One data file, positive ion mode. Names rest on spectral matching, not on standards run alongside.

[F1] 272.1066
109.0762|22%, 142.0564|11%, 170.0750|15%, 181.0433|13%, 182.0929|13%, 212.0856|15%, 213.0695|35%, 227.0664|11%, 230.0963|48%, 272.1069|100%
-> C11H18N3O3S+; most likely C11H17N3O3S as [M+H]+. No structure assigned. Class: Carboxylic acids and derivatives. RT 1.5 min.
Assigned peaks: 109.0762: C6H9N2+; 170.0750: C7H12N3S+; 181.0433: C8H9N2OS+ loss of C3H9NO2; 182.0929: C8H12N3O2+ loss of C3H6OS; 212.0856: C9H14N3OS+ loss of C2H4O2; 213.0695: C9H13N2O2S+ loss of C2H5NO; 230.0963: C9H16N3O2S+ loss of C2H2O; 272.1069: precursor
Ranked candidates for C11H17N3O3S [M+H]+: COC(=O)C(Cc1c(SC)ncn1C)NC(C)=O (in silico) (11%); none of these (89%)

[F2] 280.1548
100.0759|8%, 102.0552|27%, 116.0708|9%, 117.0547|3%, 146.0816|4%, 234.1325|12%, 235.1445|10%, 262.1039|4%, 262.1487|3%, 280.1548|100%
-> Composition C15H22NO4+; not identified further. RT 1.5 min.
Assigned peaks: 100.0759: C5H10NO+; 102.0552: C4H8NO2+; 116.0708: C5H10NO2+; 117.0547: C5H9O3+; 146.0816: C6H12NO3+; 280.1548: precursor

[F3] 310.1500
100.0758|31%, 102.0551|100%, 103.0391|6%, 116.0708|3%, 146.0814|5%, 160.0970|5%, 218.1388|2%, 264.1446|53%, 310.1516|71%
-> Best ion formula, uncertain: C12H24NO8+. RT 1.6 min.
Assigned peaks: 100.0758: C5H10NO+; 102.0551: C4H8NO2+; 103.0391: C4H7O3+; 146.0814: C6H12NO3+; 160.0970: C7H14NO3+; 264.1446: C11H22NO6+ loss of CH2O2; 310.1516: precursor

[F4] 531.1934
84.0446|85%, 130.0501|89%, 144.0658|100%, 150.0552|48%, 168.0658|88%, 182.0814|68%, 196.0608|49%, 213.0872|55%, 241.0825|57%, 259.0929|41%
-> C21H31N4O12+; most likely C21H30N4O12 as [M+H]+. No structure assigned. Class: Carboxylic acids and derivatives. RT 1.6 min.
Assigned peaks: 84.0446: C4H6NO+; 130.0501: C5H8NO3+; 144.0658: C6H10NO3+; 150.0552: C8H8NO2+; 168.0658: C8H10NO3+; 182.0814: C9H12NO3+; 196.0608: C9H10NO4+; 213.0872: C9H13N2O4+; 241.0825: C10H13N2O5+; 259.0929: C10H15N2O6+

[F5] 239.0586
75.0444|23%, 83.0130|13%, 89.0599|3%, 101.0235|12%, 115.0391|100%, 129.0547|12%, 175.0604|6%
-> Best ion formula, uncertain: C8H15O6S+. RT 1.6 min.
Assigned peaks: 75.0444: C3H7O2+; 83.0130: C4H3O2+; 101.0235: C4H5O3+; 115.0391: C5H7O3+; 129.0547: C6H9O3+; 175.0604: C7H11O5+ loss of CH4OS

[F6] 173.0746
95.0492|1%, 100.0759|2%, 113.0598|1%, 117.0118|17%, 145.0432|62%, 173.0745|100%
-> C7H13N2OS+; most likely C7H12N2OS as [M+H]+. No structure assigned. RT 1.8 min.
Assigned peaks: 117.0118: C3H5N2OS+ loss of C4H8; 145.0432: C5H9N2OS+ loss of C2H4; 173.0745: precursor

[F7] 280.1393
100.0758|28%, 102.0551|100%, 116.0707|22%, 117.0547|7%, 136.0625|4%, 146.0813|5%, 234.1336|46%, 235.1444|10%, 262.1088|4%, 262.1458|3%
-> Best ion formula, uncertain: C11H22NO7+. RT 1.8 min.
Assigned peaks: 100.0758: C5H10NO+; 102.0551: C4H8NO2+; 116.0707: C5H10NO2+; 117.0547: C5H9O3+; 146.0813: C6H12NO3+; 234.1336: C10H20NO5+ loss of CH2O2

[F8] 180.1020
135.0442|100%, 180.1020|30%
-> Composition C10H14NO2+; not identified further. RT 1.9 min.
Assigned peaks: 135.0442: C8H7O2+ loss of C2H7N; 180.1020: precursor

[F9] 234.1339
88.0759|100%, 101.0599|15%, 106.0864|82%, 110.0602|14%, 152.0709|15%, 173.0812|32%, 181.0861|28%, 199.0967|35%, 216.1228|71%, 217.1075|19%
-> Composition C10H20NO5+; not identified further. RT 1.9 min.
Assigned peaks: 88.0759: C4H10NO+; 101.0599: C5H9O2+; 106.0864: C4H12NO2+; 110.0602: C6H8NO+; 152.0709: C8H10NO2+ loss of C2H10O3; 173.0812: C8H13O4+ loss of C2H7NO; 181.0861: C10H13O3+ loss of 2 H2O + NH3; 199.0967: C10H15O4+ loss of H2O + NH3; 216.1228: C10H18NO4+ loss of H2O; 217.1075: C10H17O5+ loss of NH3

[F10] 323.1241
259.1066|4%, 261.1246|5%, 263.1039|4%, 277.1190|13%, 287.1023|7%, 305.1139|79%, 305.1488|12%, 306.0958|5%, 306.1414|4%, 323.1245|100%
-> Composition C15H19N2O6+; not identified further. RT 1.9 min.
Assigned peaks: 261.1246: C14H17N2O3+ loss of CH2O3; 263.1039: C13H15N2O4+ loss of C2H4O2; 277.1190: C14H17N2O4+ loss of CH2O2; 287.1023: C15H15N2O4+ loss of 2 H2O; 305.1139: C15H17N2O5+ loss of H2O; 323.1245: precursor

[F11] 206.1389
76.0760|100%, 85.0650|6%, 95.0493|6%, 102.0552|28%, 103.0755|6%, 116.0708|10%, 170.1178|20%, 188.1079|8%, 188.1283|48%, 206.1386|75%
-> C9H19NO4, [M+H]+: Dexpanthenol or an isomer (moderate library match). CC(C)(CO)C(O)C(=O)NCCCO. RT 1.9 min.
Assigned peaks: 76.0760: C3H10NO+; 85.0650: C5H9O+; 95.0493: C6H7O+; 102.0552: C4H8NO2+; 103.0755: C5H11O2+; 170.1178: C9H16NO2+ loss of 2 H2O; 188.1283: C9H18NO3+ loss of H2O; 206.1386: precursor

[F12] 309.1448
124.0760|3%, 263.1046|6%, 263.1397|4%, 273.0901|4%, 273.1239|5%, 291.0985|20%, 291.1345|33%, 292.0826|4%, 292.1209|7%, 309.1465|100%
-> Composition C15H21N2O5+; not identified further. RT 2.0 min.
Assigned peaks: 124.0760: C7H10NO+; 263.1397: C14H19N2O3+ loss of CH2O2; 273.1239: C15H17N2O3+ loss of 2 H2O; 291.1345: C15H19N2O4+ loss of H2O; 309.1465: precursor

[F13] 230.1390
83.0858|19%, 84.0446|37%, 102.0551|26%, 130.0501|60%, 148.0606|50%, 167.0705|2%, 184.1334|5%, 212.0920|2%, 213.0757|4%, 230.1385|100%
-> Level 2: C11H19NO4 | [M+H]+ | O=C(O)CCC(NC1CCCCC1)C(=O)O. RT 2.0 min.
Assigned peaks: 83.0858: C6H11+; 84.0446: C4H6NO+; 102.0551: C4H8NO2+; 130.0501: C5H8NO3+; 148.0606: C5H10NO4+ loss of C6H10; 184.1334: C10H18NO2+ loss of CH2O2; 230.1385: precursor

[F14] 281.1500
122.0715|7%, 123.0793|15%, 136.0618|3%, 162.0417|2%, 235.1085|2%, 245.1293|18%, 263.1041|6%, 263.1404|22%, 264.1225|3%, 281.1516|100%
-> Composition C14H21N2O4+; not identified further. RT 2.0 min.
Assigned peaks: 162.0417: C8H6N2O2+•; 235.1085: C12H15N2O3+ loss of C2H6O; 245.1293: C14H17N2O2+ loss of 2 H2O; 263.1404: C14H19N2O3+ loss of H2O; 264.1225: C14H18NO4+ loss of NH3; 281.1516: precursor

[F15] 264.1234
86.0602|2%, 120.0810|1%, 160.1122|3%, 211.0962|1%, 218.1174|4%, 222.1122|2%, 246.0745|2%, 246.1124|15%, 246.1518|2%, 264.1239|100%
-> Composition C14H18NO4+; not identified further. RT 2.1 min.
Assigned peaks: 86.0602: C4H8NO+; 120.0810: C8H10N+; 160.1122: C11H14N+; 211.0962: C11H15O4+ loss of C3H3N; 218.1174: C13H16NO2+ loss of CH2O2; 222.1122: C12H16NO3+ loss of C2H2O; 246.1124: C14H16NO3+ loss of H2O; 264.1239: precursor

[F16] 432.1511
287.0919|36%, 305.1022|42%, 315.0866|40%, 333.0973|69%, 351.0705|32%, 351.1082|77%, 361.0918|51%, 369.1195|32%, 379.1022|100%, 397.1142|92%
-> C18H26NO11+; most likely C18H22O11 as [M+NH4]+. No structure assigned. RT 2.1 min.
Assigned peaks: 287.0919: C16H15O5+; 305.1022: C16H17O6+; 315.0866: C17H15O6+; 333.0973: C17H17O7+ loss of CH9NO4; 351.0705: C16H15O9+ loss of C2H11NO2; 351.1082: C17H19O8+ loss of CH7NO3; 361.0918: C18H17O8+ loss of H9NO3; 369.1195: C17H21O9+ loss of CH5NO2; 379.1022: C18H19O9+ loss of 2 H2O + NH3; 397.1142: C18H21O10+ loss of H2O + NH3

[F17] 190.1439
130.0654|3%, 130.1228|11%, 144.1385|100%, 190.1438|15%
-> C9H20NO3+; most likely C9H19NO3 as [M+H]+. No structure assigned. Class: Carboxylic acids and derivatives. RT 2.1 min.
Assigned peaks: 130.1228: C7H16NO+ loss of C2H4O2; 144.1385: C8H18NO+ loss of CH2O2; 190.1438: precursor
Ranked candidates for C9H19NO3 [M+H]+: 2-(6-hydroxyhexylamino)propanoic acid, CC(NCCCCCCO)C(=O)O (13%); 2-(hexylamino)-3-hydroxypropanoic acid, CCCCCCNC(CO)C(=O)O (4%); none of these (83%)

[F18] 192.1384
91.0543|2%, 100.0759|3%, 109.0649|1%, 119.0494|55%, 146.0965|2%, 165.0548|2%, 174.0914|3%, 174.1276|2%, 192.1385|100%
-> Composition C12H18NO+; not identified further. Class: Benzene and substituted derivatives. RT 2.1 min.
Assigned peaks: 100.0759: C5H10NO+ loss of C7H8; 119.0494: C8H7O+ loss of C4H11N; 192.1385: precursor

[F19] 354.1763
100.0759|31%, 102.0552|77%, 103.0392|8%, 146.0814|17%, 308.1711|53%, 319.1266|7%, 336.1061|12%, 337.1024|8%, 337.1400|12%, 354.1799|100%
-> No confident match or formula. RT 2.1 min.

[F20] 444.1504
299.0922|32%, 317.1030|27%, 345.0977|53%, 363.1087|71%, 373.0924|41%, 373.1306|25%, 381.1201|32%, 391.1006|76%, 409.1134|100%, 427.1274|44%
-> C19H26NO11+; most likely C19H22O11 as [M+NH4]+. No structure assigned. RT 2.1 min.
Assigned peaks: 299.0922: C17H15O5+; 317.1030: C17H17O6+; 345.0977: C18H17O7+ loss of CH9NO4; 363.1087: C18H19O8+ loss of CH7NO3; 373.0924: C19H17O8+ loss of H9NO3; 409.1134: C19H21O10+ loss of H2O + NH3

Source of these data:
Source given for the study: environmental samples
MS platform: Q Exactive
Study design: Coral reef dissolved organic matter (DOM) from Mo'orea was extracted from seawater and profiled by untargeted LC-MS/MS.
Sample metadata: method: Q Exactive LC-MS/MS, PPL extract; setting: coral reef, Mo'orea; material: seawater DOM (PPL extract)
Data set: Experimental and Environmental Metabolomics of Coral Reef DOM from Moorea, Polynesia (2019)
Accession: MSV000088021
